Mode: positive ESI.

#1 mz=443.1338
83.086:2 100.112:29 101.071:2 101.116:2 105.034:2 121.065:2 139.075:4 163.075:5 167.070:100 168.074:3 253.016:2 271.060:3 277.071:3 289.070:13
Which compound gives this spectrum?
Ion formula C23H23O9+; adduct and structure open. (p = 0.94). Observed at 48.8 min.
Peak formulas, by exact mass: 289.070: C15H13O6+; 167.070: C9H11O3+; 163.075: C10H11O2+

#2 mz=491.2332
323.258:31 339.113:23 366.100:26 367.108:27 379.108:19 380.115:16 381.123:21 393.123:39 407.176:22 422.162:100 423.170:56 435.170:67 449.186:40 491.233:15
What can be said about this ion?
Ion formula C32H31N2O3+; adduct and structure open. Class: Prenol lipids. (p = 0.99). Observed at 49.5 min.
Peak formulas, by exact mass: 491.233: C32H31N2O3+ (precursor); 449.186: C29H25N2O3+; 435.170: C28H23N2O3+; 423.170: C27H23N2O3+; 422.162: C27H22N2O3+•; 407.176: C27H23N2O2+; 393.123: C25H17N2O3+; 381.123: C24H17N2O3+; 380.115: C24H16N2O3+•; 379.108: C24H15N2O3+; 367.108: C23H15N2O3+; 366.100: C23H14N2O3+•; 339.113: C22H15N2O2+

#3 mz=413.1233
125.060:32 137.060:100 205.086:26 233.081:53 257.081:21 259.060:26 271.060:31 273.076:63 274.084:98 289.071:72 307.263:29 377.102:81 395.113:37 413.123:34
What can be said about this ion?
Ion formula C22H21O8+; adduct and structure open. (p = 0.99). Observed at 49.1 min.
Peak formulas, by exact mass: 413.123: C22H21O8+ (precursor); 395.113: C22H19O7+; 377.102: C22H17O6+; 289.071: C15H13O6+; 274.084: C15H14O5+•; 273.076: C15H13O5+; 271.060: C15H11O5+; 259.060: C14H11O5+; 257.081: C15H13O4+; 233.081: C13H13O4+; 205.086: C12H13O3+; 137.060: C8H9O2+; 125.060: C7H9O2+

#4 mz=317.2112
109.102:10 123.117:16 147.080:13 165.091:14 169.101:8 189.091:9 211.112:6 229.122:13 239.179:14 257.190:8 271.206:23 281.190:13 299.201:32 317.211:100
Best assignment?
Ion formula C20H29O3+; adduct and structure open. (p = 1.00). Observed at 49.4 min.
Peak formulas, by exact mass: 317.211: C20H29O3+ (precursor); 299.201: C20H27O2+; 281.190: C20H25O+; 271.206: C19H27O+; 257.190: C18H25O+; 239.179: C18H23+; 229.122: C15H17O2+; 189.091: C12H13O2+; 169.101: C13H13+; 165.091: C10H13O2+; 147.080: C10H11O+; 123.117: C9H15+; 109.102: C8H13+

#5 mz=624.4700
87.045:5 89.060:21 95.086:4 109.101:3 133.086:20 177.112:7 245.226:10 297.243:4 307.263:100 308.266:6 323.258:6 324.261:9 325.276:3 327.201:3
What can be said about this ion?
Likely formula C32H62O10 ([M+NH4]+, ion C32H66NO10+). (p = 0.95). Observed at 48.8 min.
Peak formulas, by exact mass: 323.258: C20H35O3+; 307.263: C20H35O2+; 297.243: C18H33O3+; 245.226: C18H29+; 177.112: C8H17O4+; 133.086: C6H13O3+; 89.060: C4H9O2+; 87.045: C4H7O2+

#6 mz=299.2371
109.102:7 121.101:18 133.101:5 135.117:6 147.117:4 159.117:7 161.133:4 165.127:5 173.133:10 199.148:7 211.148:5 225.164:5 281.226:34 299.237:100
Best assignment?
Ion formula C21H31O+; adduct and structure open. (p = 1.00). Observed at 48.7 min.
Peak formulas, by exact mass: 299.237: C21H31O+ (precursor); 281.226: C21H29+; 225.164: C17H21+; 211.148: C16H19+; 199.148: C15H19+; 173.133: C13H17+; 165.127: C11H17O+; 161.133: C12H17+; 159.117: C12H15+; 147.117: C11H15+; 135.117: C10H15+; 133.101: C10H13+; 121.101: C9H13+; 109.102: C8H13+

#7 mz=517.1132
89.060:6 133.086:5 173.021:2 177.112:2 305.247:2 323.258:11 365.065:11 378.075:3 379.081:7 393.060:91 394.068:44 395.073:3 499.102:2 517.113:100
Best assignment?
Likely formula C28H20O10 ([M+H]+, ion C28H21O10+). (p = 0.95). Observed at 49.4 min.
Peak formulas, by exact mass: 517.113: C28H21O10+ (precursor); 394.068: C21H14O8+•; 393.060: C21H13O8+; 379.081: C21H15O7+; 365.065: C20H13O7+; 89.060: C4H9O2+

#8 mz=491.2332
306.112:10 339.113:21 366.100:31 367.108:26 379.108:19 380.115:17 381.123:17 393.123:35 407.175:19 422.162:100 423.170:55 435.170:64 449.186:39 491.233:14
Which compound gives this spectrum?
Ion formula C32H31N2O3+; adduct and structure open. Class: Prenol lipids. (p = 0.99). Observed at 49.2 min.
Peak formulas, by exact mass: 491.233: C32H31N2O3+ (precursor); 449.186: C29H25N2O3+; 435.170: C28H23N2O3+; 423.170: C27H23N2O3+; 422.162: C27H22N2O3+•; 407.175: C27H23N2O2+; 393.123: C25H17N2O3+; 381.123: C24H17N2O3+; 380.115: C24H16N2O3+•; 379.108: C24H15N2O3+; 367.108: C23H15N2O3+; 366.100: C23H14N2O3+•; 339.113: C22H15N2O2+; 306.112: C19H16NO3+

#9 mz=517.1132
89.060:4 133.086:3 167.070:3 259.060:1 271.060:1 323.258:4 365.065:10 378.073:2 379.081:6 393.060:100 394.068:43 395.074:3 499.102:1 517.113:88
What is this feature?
Likely formula C28H20O10 ([M+H]+, ion C28H21O10+). (p = 0.97). Observed at 48.8 min.
Peak formulas, by exact mass: 517.113: C28H21O10+ (precursor); 394.068: C21H14O8+•; 393.060: C21H13O8+; 379.081: C21H15O7+; 365.065: C20H13O7+

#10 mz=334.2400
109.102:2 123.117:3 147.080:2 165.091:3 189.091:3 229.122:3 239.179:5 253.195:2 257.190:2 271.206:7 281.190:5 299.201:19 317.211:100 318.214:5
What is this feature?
No confident match or formula. Observed at 49.5 min.

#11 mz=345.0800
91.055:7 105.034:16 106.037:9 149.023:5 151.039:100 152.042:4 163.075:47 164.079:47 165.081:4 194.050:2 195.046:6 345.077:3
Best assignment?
No confident match or formula. Observed at 49.7 min.

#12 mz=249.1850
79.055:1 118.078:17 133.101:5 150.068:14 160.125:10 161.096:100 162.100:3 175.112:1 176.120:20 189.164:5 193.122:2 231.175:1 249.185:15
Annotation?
Ion formula C16H25O2+; adduct and structure open. (p = 0.98). Observed at 49.2 min.
Peak formulas, by exact mass: 249.185: C16H25O2+ (precursor); 189.164: C14H21+; 176.120: C12H16O+•; 161.096: C11H13O+; 160.125: C12H16+•; 150.068: C9H10O2+•; 133.101: C10H13+; 118.078: C9H10+•

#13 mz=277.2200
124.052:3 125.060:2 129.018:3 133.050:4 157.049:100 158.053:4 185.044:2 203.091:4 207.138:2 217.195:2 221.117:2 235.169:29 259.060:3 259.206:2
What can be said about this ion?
No confident match or formula. Observed at 49.2 min.

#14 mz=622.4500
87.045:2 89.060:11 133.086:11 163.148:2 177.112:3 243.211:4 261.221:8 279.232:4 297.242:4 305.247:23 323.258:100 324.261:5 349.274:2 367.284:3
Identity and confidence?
No annotation. Observed at 48.9 min.

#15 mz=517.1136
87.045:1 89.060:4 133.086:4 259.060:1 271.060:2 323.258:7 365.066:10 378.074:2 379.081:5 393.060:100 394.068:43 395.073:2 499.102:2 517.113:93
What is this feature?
Ion formula C28H21O10+; adduct and structure open. (p = 0.99). Observed at 49.1 min.
Peak formulas, by exact mass: 517.113: C28H21O10+ (precursor); 394.068: C21H14O8+•; 393.060: C21H13O8+; 379.081: C21H15O7+; 365.066: C20H13O7+

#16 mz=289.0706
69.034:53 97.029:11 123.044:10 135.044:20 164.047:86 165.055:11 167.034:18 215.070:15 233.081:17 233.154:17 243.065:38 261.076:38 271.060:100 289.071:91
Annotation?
Ion formula C15H13O6+; adduct and structure open. (p = 1.00). Observed at 49.5 min.
Peak formulas, by exact mass: 289.071: C15H13O6+ (precursor); 271.060: C15H11O5+; 261.076: C14H13O5+; 243.065: C14H11O4+; 233.081: C13H13O4+; 215.070: C13H11O3+; 167.034: C8H7O4+; 165.055: C9H9O3+; 164.047: C9H8O3+•; 135.044: C8H7O2+; 123.044: C7H7O2+; 97.029: C5H5O2+; 69.034: C4H5O+

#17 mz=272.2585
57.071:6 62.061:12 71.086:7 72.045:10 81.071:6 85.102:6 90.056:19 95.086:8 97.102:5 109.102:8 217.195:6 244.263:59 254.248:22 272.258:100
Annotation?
Likely formula C16H33NO2 ([M+H]+, ion C16H34NO2+). (p = 0.81). Observed at 49.2 min.
Peak formulas, by exact mass: 272.258: C16H34NO2+ (precursor); 254.248: C16H32NO+; 244.263: C15H34NO+; 109.102: C8H13+; 97.102: C7H13+; 95.086: C7H11+; 90.056: C3H8NO2+; 85.102: C6H13+; 81.071: C6H9+; 72.045: C3H6NO+; 71.086: C5H11+; 62.061: C2H8NO+; 57.071: C4H9+

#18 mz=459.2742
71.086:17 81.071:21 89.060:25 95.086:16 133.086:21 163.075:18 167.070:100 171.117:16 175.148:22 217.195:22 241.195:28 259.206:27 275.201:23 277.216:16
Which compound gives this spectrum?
Ion formula C27H39O6+; adduct and structure open. (p = 0.97). Observed at 49.0 min.
Peak formulas, by exact mass: 277.216: C18H29O2+; 275.201: C18H27O2+; 259.206: C18H27O+; 241.195: C18H25+; 217.195: C16H25+; 175.148: C13H19+; 171.117: C13H15+; 167.070: C9H11O3+; 163.075: C10H11O2+; 95.086: C7H11+; 81.071: C6H9+; 71.086: C5H11+

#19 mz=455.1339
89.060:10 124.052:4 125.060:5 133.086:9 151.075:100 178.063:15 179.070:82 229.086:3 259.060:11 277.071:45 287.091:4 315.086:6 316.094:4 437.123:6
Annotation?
Ion formula C24H23O9+; adduct and structure open. (p = 0.99). Observed at 49.3 min.
Peak formulas, by exact mass: 437.123: C24H21O8+; 315.086: C17H15O6+; 277.071: C14H13O6+; 259.060: C14H11O5+; 179.070: C10H11O3+; 178.063: C10H10O3+•; 151.075: C9H11O2+; 133.086: C6H13O3+; 125.060: C7H9O2+; 89.060: C4H9O2+

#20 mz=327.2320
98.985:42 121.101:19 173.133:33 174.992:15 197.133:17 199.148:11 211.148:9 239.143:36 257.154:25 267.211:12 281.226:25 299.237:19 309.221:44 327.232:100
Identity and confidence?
Ion formula C22H31O2+; adduct and structure open. (p = 1.00). Observed at 48.7 min.
Peak formulas, by exact mass: 327.232: C22H31O2+ (precursor); 309.221: C22H29O+; 299.237: C21H31O+; 281.226: C21H29+; 267.211: C20H27+; 257.154: C17H21O2+; 239.143: C17H19O+; 211.148: C16H19+; 199.148: C15H19+; 197.133: C15H17+; 173.133: C13H17+; 121.101: C9H13+

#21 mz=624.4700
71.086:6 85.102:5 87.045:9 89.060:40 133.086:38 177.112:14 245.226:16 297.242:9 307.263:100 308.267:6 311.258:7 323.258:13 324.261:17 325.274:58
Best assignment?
Likely formula C32H62O10 ([M+NH4]+, ion C32H66NO10+). Class: Fatty Acyls. (p = 0.92). Observed at 49.4 min.
Peak formulas, by exact mass: 325.274: C20H37O3+; 323.258: C20H35O3+; 311.258: C19H35O3+; 307.263: C20H35O2+; 297.242: C18H33O3+; 245.226: C18H29+; 177.112: C8H17O4+; 133.086: C6H13O3+; 89.060: C4H9O2+; 87.045: C4H7O2+; 85.102: C6H13+; 71.086: C5H11+

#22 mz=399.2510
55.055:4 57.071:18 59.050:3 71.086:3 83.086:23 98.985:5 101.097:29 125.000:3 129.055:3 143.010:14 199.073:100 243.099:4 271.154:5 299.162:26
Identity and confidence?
C18H39O7P, seen as [M+H]+. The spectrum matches Tri(butoxyethyl)phosphate, CCCCOCCOP(=O)(OCCOCCCC)OCCOCCCC (MSI level 2). Stereochemistry is not determined. Observed at 48.6 min.
Peak formulas, by exact mass: 299.162: C12H28O6P+; 243.099: C8H20O6P+; 199.073: C6H16O5P+; 143.010: C2H8O5P+; 125.000: C2H6O4P+; 101.097: C6H13O+; 98.985: H4O4P+; 83.086: C6H11+; 59.050: C3H7O+; 57.071: C4H9+

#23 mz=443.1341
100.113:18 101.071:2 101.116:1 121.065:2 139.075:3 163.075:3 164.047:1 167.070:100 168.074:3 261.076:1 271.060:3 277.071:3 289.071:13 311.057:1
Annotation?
Ion formula C23H23O9+; adduct and structure open. (p = 0.94). Observed at 49.1 min.
Peak formulas, by exact mass: 289.071: C15H13O6+; 167.070: C9H11O3+

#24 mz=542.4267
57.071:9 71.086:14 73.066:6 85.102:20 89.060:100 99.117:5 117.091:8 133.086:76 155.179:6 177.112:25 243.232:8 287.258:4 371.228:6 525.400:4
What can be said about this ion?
Level 3: related to the [M+NH4]+ ion of Polidocanol, CCCCCCCCCCCCOCCOCCOCCOCCOCCOCCOCCOCCOCCO, with -C3H6O (-58.0419 Da). 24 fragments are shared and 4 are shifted. Likely C27H56O9, observed as [M+NH4]+. Observed at 49.5 min.
Peak formulas, by exact mass: 525.400: C27H57O9+; 371.228: C16H35O9+; 243.232: C15H31O2+; 177.112: C8H17O4+; 155.179: C11H23+; 133.086: C6H13O3+; 117.091: C6H13O2+; 99.117: C7H15+; 89.060: C4H9O2+; 85.102: C6H13+; 73.066: C4H9O+; 71.086: C5H11+; 57.071: C4H9+

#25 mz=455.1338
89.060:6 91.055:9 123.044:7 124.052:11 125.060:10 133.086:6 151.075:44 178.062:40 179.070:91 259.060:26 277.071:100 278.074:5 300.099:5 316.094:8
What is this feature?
Ion formula C24H23O9+; adduct and structure open. (p = 0.95). Observed at 49.6 min.
Peak formulas, by exact mass: 277.071: C14H13O6+; 259.060: C14H11O5+; 179.070: C10H11O3+; 178.062: C10H10O3+•; 151.075: C9H11O2+; 133.086: C6H13O3+; 125.060: C7H9O2+; 124.052: C7H8O2+•; 123.044: C7H7O2+; 91.055: C7H7+; 89.060: C4H9O2+

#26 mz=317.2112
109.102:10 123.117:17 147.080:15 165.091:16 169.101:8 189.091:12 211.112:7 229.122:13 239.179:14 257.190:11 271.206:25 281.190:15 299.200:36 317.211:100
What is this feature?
Ion formula C20H29O3+; adduct and structure open. (p = 1.00). Observed at 49.7 min.
Peak formulas, by exact mass: 317.211: C20H29O3+ (precursor); 299.200: C20H27O2+; 281.190: C20H25O+; 271.206: C19H27O+; 257.190: C18H25O+; 239.179: C18H23+; 229.122: C15H17O2+; 189.091: C12H13O2+; 169.101: C13H13+; 165.091: C10H13O2+; 147.080: C10H11O+; 123.117: C9H15+; 109.102: C8H13+

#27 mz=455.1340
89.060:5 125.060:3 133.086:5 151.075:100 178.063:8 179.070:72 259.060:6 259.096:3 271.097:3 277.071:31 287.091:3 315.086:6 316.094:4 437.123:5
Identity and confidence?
Ion formula C24H23O9+; adduct and structure open. (p = 0.99). Observed at 48.8 min.
Peak formulas, by exact mass: 437.123: C24H21O8+; 315.086: C17H15O6+; 277.071: C14H13O6+; 259.060: C14H11O5+; 179.070: C10H11O3+; 151.075: C9H11O2+; 133.086: C6H13O3+; 89.060: C4H9O2+

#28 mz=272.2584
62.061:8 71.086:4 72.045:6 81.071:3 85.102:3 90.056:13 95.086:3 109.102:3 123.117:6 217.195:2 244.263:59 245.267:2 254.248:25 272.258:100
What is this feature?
Likely formula C16H33NO2 ([M+H]+, ion C16H34NO2+). (p = 0.83). Observed at 49.7 min.
Peak formulas, by exact mass: 272.258: C16H34NO2+ (precursor); 254.248: C16H32NO+; 244.263: C15H34NO+; 123.117: C9H15+; 109.102: C8H13+; 95.086: C7H11+; 90.056: C3H8NO2+; 85.102: C6H13+; 81.071: C6H9+; 72.045: C3H6NO+; 71.086: C5H11+; 62.061: C2H8NO+

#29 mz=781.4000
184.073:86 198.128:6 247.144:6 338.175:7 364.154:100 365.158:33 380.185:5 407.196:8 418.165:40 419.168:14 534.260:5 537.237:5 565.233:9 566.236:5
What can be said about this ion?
No annotation. Observed at 48.8 min.

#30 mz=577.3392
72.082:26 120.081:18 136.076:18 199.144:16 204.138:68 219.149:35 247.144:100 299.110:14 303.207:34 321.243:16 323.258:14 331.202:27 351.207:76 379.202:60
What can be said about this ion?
Likely formula C33H44N4O5 ([M+H]+, ion C33H45N4O5+). (p = 0.99). Observed at 48.6 min.
Chance of each structure for C33H44N4O5 [M+H]+: CC(C)=CCOc1ccc(CC2NC(=O)C(C(C)C)NC(=O)C(C(C)C)NC(=O)C(Cc3ccccc3)NC2=O)cc1 (in silico): 0.10; CC(C)=CCOc1ccc(CC2NC(=O)C(Cc3ccccc3)NC(=O)C(C(C)C)NC(=O)C(C(C)C)NC2=O)cc1 (in silico): 0.04; not listed: 0.86
Peak formulas, by exact mass: 379.202: C23H27N2O3+; 351.207: C22H27N2O2+; 331.202: C19H27N2O3+; 323.258: C20H35O3+; 321.243: C20H33O3+; 303.207: C18H27N2O2+; 247.144: C14H19N2O2+; 219.149: C13H19N2O+; 204.138: C13H18NO+; 199.144: C10H19N2O2+; 136.076: C8H10NO+; 120.081: C8H10N+; 72.082: C4H10N+

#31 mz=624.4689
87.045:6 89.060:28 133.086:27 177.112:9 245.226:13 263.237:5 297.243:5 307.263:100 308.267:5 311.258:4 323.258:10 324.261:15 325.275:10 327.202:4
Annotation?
Likely formula C32H62O10 ([M+NH4]+, ion C32H66NO10+). (p = 0.94). Observed at 49.1 min.
Peak formulas, by exact mass: 327.202: C14H31O8+; 325.275: C20H37O3+; 323.258: C20H35O3+; 311.258: C19H35O3+; 307.263: C20H35O2+; 297.243: C18H33O3+; 263.237: C18H31O+; 245.226: C18H29+; 177.112: C8H17O4+; 133.086: C6H13O3+; 89.060: C4H9O2+; 87.045: C4H7O2+

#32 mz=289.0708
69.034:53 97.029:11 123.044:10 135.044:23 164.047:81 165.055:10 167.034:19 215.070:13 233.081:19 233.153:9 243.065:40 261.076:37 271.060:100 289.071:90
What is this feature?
Ion formula C15H13O6+; adduct and structure open. (p = 1.00). Observed at 49.1 min.
Peak formulas, by exact mass: 289.071: C15H13O6+ (precursor); 271.060: C15H11O5+; 261.076: C14H13O5+; 243.065: C14H11O4+; 233.081: C13H13O4+; 215.070: C13H11O3+; 167.034: C8H7O4+; 165.055: C9H9O3+; 164.047: C9H8O3+•; 135.044: C8H7O2+; 123.044: C7H7O2+; 97.029: C5H5O2+; 69.034: C4H5O+

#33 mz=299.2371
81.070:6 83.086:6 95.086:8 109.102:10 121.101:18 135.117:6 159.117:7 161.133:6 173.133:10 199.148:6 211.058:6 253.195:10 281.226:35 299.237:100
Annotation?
Ion formula C21H31O+; adduct and structure open. (p = 1.00). Observed at 49.3 min.
Peak formulas, by exact mass: 299.237: C21H31O+ (precursor); 281.226: C21H29+; 253.195: C19H25+; 199.148: C15H19+; 173.133: C13H17+; 161.133: C12H17+; 159.117: C12H15+; 135.117: C10H15+; 121.101: C9H13+; 109.102: C8H13+; 95.086: C7H11+; 83.086: C6H11+; 81.070: C6H9+

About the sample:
Organism or sample type: Aspergillus nidulans
MS platform: Q Exactive
Preparation in this study: Organic solvent extracts of fungal cultures analysed by LC-MS/MS on a Q Exactive.
Run details: genotype: rpdA knockdown; strain: FGSC A4; extract: organic solvent extract
Dataset: Effect of HDAC inhibition on metabolome of Aspergillus nidulans and discovery of many aspercryptins
Accession: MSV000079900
